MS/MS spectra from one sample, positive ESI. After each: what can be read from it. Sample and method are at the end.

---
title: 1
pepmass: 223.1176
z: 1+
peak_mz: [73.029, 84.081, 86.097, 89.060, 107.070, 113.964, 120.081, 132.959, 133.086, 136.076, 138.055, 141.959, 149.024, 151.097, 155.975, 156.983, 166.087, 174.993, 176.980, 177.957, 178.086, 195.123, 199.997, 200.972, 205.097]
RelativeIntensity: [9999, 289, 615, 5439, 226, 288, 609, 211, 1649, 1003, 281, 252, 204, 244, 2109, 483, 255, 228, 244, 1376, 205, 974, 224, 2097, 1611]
Ion C9H19O6+, likely [M+H]+ of C9H18O6; structure open. RT = 1.2 min.
Annotated peaks: 73.029 = C3H5O2+; 89.060 = C4H9O2+; 133.086 = C6H13O3+ (loss of C3H6O3); 195.123 = C8H19O5+ (loss of CO)
Candidates for C9H18O6 [M+H]+, with the chance of each: 2-[2-[2-(2-hydroxyethoxy)ethoxy]ethoxy]ethyl formate, O=COCCOCCOCCOCCO (0.61); none of these (0.39)

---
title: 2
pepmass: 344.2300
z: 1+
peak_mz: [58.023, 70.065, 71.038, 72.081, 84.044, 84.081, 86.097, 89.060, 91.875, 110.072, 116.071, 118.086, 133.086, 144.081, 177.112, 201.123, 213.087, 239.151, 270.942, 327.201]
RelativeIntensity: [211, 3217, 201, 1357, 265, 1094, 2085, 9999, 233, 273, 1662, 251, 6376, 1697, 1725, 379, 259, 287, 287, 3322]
Composition C14H34NO8+; not identified further. RT = 1.2 min.
Annotated peaks: 89.060 = C4H9O2+; 133.086 = C6H13O3+; 177.112 = C8H17O4+; 327.201 = C14H31O8+ (loss of NH3)

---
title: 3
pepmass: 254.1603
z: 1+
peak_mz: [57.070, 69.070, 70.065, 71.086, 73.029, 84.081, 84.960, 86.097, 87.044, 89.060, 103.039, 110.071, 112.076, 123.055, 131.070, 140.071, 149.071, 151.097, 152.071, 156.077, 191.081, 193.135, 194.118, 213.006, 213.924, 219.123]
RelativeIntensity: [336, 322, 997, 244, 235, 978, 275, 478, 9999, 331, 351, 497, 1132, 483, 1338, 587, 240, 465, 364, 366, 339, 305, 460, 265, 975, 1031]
Ion C10H24NO6+, likely [M+NH4]+ of C10H20O6; structure open. RT = 1.3 min.
Annotated peaks: 87.044 = C4H7O2+; 131.070 = C6H11O3+; 151.097 = C6H15O4+; 219.123 = C10H19O5+ (loss of H2O + NH3)
Candidates for C10H20O6 [M+NH4]+, with the chance of each: O=CCOCCOCCOCCOCCO (0.15); 2-[2-[2-(2-hydroxyethoxy)ethoxy]ethoxy]ethyl acetate, CC(=O)OCCOCCOCCOCCO (in silico) (0.03); none of these (0.82)

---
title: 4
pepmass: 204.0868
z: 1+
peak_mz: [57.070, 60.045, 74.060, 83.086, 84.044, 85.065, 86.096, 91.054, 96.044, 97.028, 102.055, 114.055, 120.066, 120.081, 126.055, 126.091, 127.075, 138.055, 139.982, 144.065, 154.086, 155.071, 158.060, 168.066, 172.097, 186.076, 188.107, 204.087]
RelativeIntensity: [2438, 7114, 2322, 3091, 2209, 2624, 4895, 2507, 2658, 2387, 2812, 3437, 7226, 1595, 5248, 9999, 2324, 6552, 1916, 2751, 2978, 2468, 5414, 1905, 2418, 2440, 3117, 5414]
Composition C8H14NO5+; not identified further. RT = 1.4 min.
Annotated peaks: 57.070 = C4H9+; 60.045 = C2H6NO+; 74.060 = C3H8NO+; 83.086 = C6H11+; 84.044 = C4H6NO+; 85.065 = C5H9O+; 86.096 = C5H12N+; 91.054 = C7H7+; 96.044 = C5H6NO+; 97.028 = C5H5O2+; 102.055 = C4H8NO2+; 114.055 = C5H8NO2+ (loss of C3H6O3); 120.066 = C4H10NO3+ (loss of C4H4O2); 126.055 = C6H8NO2+ (loss of C2H6O3); 126.091 = C7H12NO+ (loss of CH2O4); 127.075 = C7H11O2+ (loss of CH3NO3); 138.055 = C7H8NO2+ (loss of CH6O3); 144.065 = C6H10NO3+ (loss of C2H4O2); 168.066 = C8H10NO3+ (loss of 2 H2O); 186.076 = C8H12NO4+ (loss of H2O); 204.087 = C8H14NO5+ precursor

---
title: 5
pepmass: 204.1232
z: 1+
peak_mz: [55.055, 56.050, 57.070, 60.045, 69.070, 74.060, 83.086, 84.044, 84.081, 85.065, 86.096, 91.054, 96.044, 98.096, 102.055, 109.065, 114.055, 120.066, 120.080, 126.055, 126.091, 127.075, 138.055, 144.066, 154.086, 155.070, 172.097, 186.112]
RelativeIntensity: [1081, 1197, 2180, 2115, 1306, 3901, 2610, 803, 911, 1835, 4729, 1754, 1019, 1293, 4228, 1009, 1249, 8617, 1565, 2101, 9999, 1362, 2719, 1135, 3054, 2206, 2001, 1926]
Composition C9H18NO4+; not identified further. RT = 1.5 min.
Annotated peaks: 55.055 = C4H7+; 56.050 = C3H6N+; 57.070 = C4H9+; 60.045 = C2H6NO+; 69.070 = C5H9+; 74.060 = C3H8NO+; 83.086 = C6H11+; 84.044 = C4H6NO+; 84.081 = C5H10N+; 85.065 = C5H9O+; 86.096 = C5H12N+; 91.054 = C7H7+; 96.044 = C5H6NO+; 98.096 = C6H12N+; 102.055 = C4H8NO2+; 109.065 = C7H9O+ (loss of C2H9NO3); 114.055 = C5H8NO2+ (loss of C4H10O2); 120.066 = C4H10NO3+ (loss of C5H8O); 126.055 = C6H8NO2+ (loss of C3H10O2); 126.091 = C7H12NO+ (loss of C2H6O3); 127.075 = C7H11O2+ (loss of C2H7NO2); 138.055 = C7H8NO2+ (loss of C2H10O2); 144.066 = C6H10NO3+ (loss of C3H8O); 154.086 = C8H12NO2+ (loss of CH6O2); 155.070 = C8H11O3+ (loss of CH7NO); 172.097 = C8H14NO3+ (loss of CH4O); 186.112 = C9H16NO3+ (loss of H2O)

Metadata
Source given for the study: environmental samples
Mass spectrometer: Q Exactive
Preparation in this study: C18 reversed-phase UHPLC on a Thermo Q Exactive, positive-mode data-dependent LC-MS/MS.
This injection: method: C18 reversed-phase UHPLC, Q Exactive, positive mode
Data set: EMP 500 Metabolomics
MassIVE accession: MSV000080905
